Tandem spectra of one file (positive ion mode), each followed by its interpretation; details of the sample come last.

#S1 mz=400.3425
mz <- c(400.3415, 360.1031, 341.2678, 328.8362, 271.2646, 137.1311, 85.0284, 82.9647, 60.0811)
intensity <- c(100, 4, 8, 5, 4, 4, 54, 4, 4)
ion <- c("C23H46NO4+ (precursor)", NA, "C20H37O4+", NA, NA, NA, "C4H5O2+", NA, "C3H10N+")
Result: Lipid: CAR 16:0 (C23H45NO4, [M+H]+).

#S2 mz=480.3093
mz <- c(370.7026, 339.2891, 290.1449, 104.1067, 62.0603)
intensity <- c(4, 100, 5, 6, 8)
ion <- c(NA, "C21H39O3+", NA, NA, "C2H8NO+")
Result: Fragments are those of a lysophosphatidylethanolamine. Mass fits LPE 18:1, C23H46NO7P, as [M+H]+.

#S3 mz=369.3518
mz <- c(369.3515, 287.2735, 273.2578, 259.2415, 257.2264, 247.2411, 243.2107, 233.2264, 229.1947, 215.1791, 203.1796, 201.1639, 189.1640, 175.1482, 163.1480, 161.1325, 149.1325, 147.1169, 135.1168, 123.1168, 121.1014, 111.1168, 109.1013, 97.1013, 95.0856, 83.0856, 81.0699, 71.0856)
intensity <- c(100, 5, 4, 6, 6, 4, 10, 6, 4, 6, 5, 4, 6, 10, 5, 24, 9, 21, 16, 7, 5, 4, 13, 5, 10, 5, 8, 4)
ion <- c("C27H45+ (precursor)", "C21H35+", "C20H33+", "C19H31+", "C19H29+", "C18H31+", "C18H27+", "C17H29+", "C17H25+", "C16H23+", "C15H23+", "C15H21+", "C14H21+", "C13H19+", "C12H19+", "C12H17+", "C11H17+", "C11H15+", "C10H15+", "C9H15+", "C9H13+", "C8H15+", "C8H13+", "C7H13+", "C7H11+", "C6H11+", "C6H9+", "C5H11+")
Result: The ion is C27H45+. Class: Steroids and steroid derivatives.

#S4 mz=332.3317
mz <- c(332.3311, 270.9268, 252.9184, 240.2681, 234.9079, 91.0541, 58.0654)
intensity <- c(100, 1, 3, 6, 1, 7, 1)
ion <- c("C23H42N+ (precursor)", NA, NA, "C16H34N+", NA, "C7H7+", "C3H8N+")
Result: [M]+ of C23H42N: Benzyl-dimethyl-tetradecylammonium, CCCCCCCCCCCCCC[N+](C)(C)Cc1ccccc1, or an isomer much like it. Class: Benzene and substituted derivatives.
Ranked candidates for C23H42N [M]+: Benzyl-dimethyl-tetradecylammonium, CCCCCCCCCCCCCC[N+](C)(C)Cc1ccccc1 (93%); something else (7%)

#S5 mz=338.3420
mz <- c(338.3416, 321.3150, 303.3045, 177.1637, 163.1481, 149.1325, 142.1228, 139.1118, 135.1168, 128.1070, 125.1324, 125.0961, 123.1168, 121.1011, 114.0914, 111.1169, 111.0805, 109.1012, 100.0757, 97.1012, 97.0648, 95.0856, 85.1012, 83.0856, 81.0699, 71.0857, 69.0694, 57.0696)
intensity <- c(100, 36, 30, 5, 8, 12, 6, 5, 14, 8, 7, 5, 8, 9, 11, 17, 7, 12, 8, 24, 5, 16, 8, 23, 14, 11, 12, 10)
ion <- c("C22H44NO+ (precursor)", "C22H41O+", "C22H39+", "C13H21+", "C12H19+", "C11H17+", "C8H16NO+", "C9H15O+", "C10H15+", "C7H14NO+", "C9H17+", "C8H13O+", "C9H15+", "C9H13+", "C6H12NO+", "C8H15+", "C7H11O+", "C8H13+", "C5H10NO+", "C7H13+", "C6H9O+", "C7H11+", "C6H13+", "C6H11+", "C6H9+", "C5H11+", "C5H9+", "C4H9+")
Result: The ion is C22H44NO+. Class: Fatty Acyls. May be an in-source fragment.

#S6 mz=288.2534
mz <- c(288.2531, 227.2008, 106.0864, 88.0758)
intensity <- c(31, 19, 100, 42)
ion <- c("C16H34NO3+ (precursor)", "C14H27O2+", "C4H12NO2+", "C4H10NO+")
Result: [M+H]+ of C16H33NO3: Lauryl diethanolamide, CCCCCCCCCCCC(=O)N(CCO)CCO, or an isomer much like it. Class: Fatty Acyls.
Ranked candidates for C16H33NO3 [M+H]+: Lauryl diethanolamide, CCCCCCCCCCCC(=O)N(CCO)CCO (16%); something else (84%)

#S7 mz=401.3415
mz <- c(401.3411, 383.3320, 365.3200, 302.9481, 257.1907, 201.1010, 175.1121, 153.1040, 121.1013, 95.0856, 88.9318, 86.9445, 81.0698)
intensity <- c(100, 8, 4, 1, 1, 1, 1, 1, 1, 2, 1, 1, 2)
ion <- c("C27H45O2+ (precursor)", "C27H43O+", "C27H41+", NA, "C18H25O+", NA, "C12H15O+", NA, "C9H13+", "C7H11+", NA, NA, "C6H9+")
Result: The ion is C27H45O2+. Class: Steroids and steroid derivatives.

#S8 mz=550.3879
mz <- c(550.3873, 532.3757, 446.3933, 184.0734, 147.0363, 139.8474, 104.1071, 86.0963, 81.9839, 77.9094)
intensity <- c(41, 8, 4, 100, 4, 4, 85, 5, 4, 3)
ion <- c("C28H57NO7P+ (precursor)", "C28H55NO6P+", NA, "C5H15NO4P+", NA, NA, "C5H14NO+", "C5H12N+", NA, NA)
Result: LPC 20:1, C28H56NO7P, [M+H]+; lysophosphatidylcholine by its class-specific fragments. Double-bond position and branching are not determined.

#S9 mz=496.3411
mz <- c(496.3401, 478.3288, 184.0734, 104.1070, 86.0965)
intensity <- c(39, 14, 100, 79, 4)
ion <- c("C24H51NO7P+ (precursor)", "C24H49NO6P+", "C5H15NO4P+", "C5H14NO+", "C5H12N+")
Result: lysophosphatidylcholine; LPC 16:0; C24H50NO7P; [M+H]+. Branching and the place of the chain on the backbone are not determined.

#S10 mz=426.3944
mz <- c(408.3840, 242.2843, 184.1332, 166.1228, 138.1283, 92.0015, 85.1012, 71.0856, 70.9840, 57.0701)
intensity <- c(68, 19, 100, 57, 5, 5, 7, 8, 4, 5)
ion <- c("C26H50NO2+", "C16H36N+", "C10H18NO2+", "C10H16NO+", "C9H16N+", NA, "C6H13+", "C5H11+", NA, "C4H9+")
Result: C26H52NO3+; most likely C26H51NO3 as [M+H]+. No structure assigned. Class: Fatty Acyls.
Ranked candidates for C26H51NO3 [M+H]+: CCCCCCCCCCCCCCCCNC(=O)CCCCCCCCC(=O)O (in silico) (20%); something else (80%)

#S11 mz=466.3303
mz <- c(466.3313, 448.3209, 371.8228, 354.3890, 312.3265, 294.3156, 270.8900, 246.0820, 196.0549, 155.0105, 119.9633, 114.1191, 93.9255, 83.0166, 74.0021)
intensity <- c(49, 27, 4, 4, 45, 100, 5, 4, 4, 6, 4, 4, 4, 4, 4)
ion <- c("C23H49NO6P+ (precursor)", "C23H47NO5P+", NA, NA, "C20H42NO+", "C20H40N+", NA, NA, NA, "C3H8O5P+", NA, NA, NA, NA, NA)
Result: C23H49NO6P+; most likely C23H48NO6P as [M+H]+. No structure assigned. Class: Glycerophospholipids.

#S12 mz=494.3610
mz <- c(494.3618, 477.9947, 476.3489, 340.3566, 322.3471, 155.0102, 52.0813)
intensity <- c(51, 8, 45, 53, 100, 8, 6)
ion <- c("C25H53NO6P+ (precursor)", NA, "C25H51NO5P+", "C22H46NO+", "C22H44N+", "C3H8O5P+", NA)
Result: [M+H]+ of LPE O-20:1, C25H52NO6P.

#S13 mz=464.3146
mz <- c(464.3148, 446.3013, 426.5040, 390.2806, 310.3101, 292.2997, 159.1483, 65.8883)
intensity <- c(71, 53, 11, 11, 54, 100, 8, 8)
ion <- c("C23H47NO6P+ (precursor)", "C23H45NO5P+", NA, NA, "C20H40NO+", "C20H38N+", NA, NA)
Result: [M+H]+ of LPE O-18:2, C23H46NO6P.

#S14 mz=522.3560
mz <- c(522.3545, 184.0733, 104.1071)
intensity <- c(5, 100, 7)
ion <- c("C26H53NO7P+ (precursor)", "C5H15NO4P+", "C5H14NO+")
Result: The ion is C26H53NO7P+. Class: Glycerophospholipids.

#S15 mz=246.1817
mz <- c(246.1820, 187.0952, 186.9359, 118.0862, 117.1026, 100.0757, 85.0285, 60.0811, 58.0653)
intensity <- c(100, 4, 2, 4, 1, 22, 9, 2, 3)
ion <- c("C11H24N3O3+ (precursor)", NA, NA, "C5H12NO2+", "C5H13N2O+", "C5H10NO+", "C4H5O2+", "C3H10N+", "C3H8N+")
Result: The ion is C11H24N3O3+. Class: Carboxylic acids and derivatives.
Ranked candidates for C11H24N3O3 [M]+: C[N+](C)(C)CC(=O)NCCCCC(N)C(=O)O (22%); C[N+](C)(C)CC(=O)NC(CCCCN)C(=O)O (in silico) (12%); something else (66%)

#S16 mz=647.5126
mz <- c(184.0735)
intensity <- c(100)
ion <- c("C5H15NO4P+")
Result: Level 3: SM 30:1;O2 | C35H71N2O6P | [M+H]+. Only the total of carbons and double bonds is known.

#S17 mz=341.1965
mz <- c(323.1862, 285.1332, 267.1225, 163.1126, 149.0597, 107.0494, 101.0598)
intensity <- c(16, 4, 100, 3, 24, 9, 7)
ion <- c("C18H27O5+", NA, "C14H19O5+", NA, "C9H9O2+", "C7H7O+", "C5H9O2+")
Result: The ion is C18H29O6+. Class: Benzene and substituted derivatives.

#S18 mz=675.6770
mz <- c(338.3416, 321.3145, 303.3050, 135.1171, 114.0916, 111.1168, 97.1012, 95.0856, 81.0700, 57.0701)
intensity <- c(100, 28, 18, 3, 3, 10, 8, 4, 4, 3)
ion <- c("C22H44NO+", "C22H41O+", "C22H39+", NA, NA, "C8H15+", "C7H13+", NA, NA, NA)
Result: The ion is C44H87N2O2+. Class: Fatty Acyls.

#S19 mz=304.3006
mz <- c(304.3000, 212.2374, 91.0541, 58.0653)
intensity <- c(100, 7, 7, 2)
ion <- c("C21H38N+ (precursor)", "C14H30N+", "C7H7+", "C3H8N+")
Result: [M]+ of C21H38N: Benzododecinium, CCCCCCCCCCCC[N+](C)(C)Cc1ccccc1, or an isomer much like it. Class: Benzene and substituted derivatives.
Ranked candidates for C21H38N [M]+: Benzododecinium, CCCCCCCCCCCC[N+](C)(C)Cc1ccccc1 (97%); something else (3%)

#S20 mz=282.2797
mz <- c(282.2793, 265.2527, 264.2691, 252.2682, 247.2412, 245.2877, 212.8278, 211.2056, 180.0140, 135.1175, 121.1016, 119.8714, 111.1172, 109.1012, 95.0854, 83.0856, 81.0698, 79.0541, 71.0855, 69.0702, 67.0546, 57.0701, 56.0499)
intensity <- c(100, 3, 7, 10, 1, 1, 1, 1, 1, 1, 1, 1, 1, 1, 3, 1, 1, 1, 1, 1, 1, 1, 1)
ion <- c("C18H36NO+ (precursor)", "C18H33O+", "C18H34N+", "C17H34N+", "C18H31+", NA, NA, "C14H27O+", NA, "C10H15+", "C9H13+", NA, "C8H15+", "C8H13+", "C7H11+", "C6H11+", "C6H9+", "C6H7+", "C5H11+", "C5H9+", "C5H7+", "C4H9+", "C3H6N+")
Result: The ion is C18H36NO+.

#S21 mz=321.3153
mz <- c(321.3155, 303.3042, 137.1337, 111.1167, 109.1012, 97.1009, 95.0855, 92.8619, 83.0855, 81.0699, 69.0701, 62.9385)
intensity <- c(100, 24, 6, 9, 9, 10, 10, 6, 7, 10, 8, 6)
ion <- c("C22H41O+ (precursor)", "C22H39+", NA, "C8H15+", "C8H13+", "C7H13+", "C7H11+", NA, "C6H11+", "C6H9+", "C5H9+", NA)
Result: The ion is C22H41O+.

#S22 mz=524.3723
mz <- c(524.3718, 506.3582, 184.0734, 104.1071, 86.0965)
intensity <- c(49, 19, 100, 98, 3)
ion <- c("C26H55NO7P+ (precursor)", NA, "C5H15NO4P+", "C5H14NO+", NA)
Result: LPC 18:0, C26H54NO7P, [M+H]+; lysophosphatidylcholine by its class-specific fragments.

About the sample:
Organism: Homo sapiens
Instrument: Thermo Q Exactive Orbitrap
Strain: LNCaP AI
Method: positive polarity, reversed-phase C18
Material: LNCaP AI cells
Extract: butanol-methanol (1:1)
Sample: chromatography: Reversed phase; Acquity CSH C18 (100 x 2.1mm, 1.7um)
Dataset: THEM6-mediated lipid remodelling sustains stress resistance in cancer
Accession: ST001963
